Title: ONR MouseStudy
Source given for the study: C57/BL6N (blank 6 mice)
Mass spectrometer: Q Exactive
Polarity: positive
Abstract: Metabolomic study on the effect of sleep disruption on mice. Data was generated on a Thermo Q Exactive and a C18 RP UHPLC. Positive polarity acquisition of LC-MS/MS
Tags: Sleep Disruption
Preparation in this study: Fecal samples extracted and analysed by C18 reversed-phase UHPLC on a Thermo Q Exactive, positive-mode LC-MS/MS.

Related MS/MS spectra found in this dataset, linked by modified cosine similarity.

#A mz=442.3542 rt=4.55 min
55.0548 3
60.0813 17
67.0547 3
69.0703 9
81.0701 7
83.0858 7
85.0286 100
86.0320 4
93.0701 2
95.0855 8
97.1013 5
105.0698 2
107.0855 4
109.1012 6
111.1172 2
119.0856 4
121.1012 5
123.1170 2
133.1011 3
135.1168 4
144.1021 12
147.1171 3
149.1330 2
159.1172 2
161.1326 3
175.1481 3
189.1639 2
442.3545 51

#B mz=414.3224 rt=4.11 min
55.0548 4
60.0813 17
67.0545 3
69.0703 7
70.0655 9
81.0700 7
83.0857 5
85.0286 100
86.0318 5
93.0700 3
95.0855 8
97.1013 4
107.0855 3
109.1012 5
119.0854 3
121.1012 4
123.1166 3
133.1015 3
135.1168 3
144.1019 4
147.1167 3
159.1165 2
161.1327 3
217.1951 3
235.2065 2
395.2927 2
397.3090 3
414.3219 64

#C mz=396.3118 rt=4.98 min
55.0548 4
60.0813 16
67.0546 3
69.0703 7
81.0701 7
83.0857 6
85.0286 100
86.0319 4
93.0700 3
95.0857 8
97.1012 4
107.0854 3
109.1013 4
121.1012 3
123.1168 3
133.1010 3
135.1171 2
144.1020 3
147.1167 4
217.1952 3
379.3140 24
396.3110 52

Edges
A - B: 28.0319 (+C2H4)
B - C: 18.0106 (+H2O)

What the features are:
B: Fragments are those of a acylcarnitine. Mass fits CAR 16:1;O, C23H43NO5, as [M+H]+. The places of the oxygens and of any double bond are not determined.
A: Lipid: CAR 18:1;O (C25H47NO5, [M+H]+). Only the carbons, unsaturation and extra oxygens of the chain are known.
C: Fragments are those of a acylcarnitine. Mass fits CAR 16:2, C23H41NO4, as [M+H]+. The chain is known only by its carbons and double bonds.
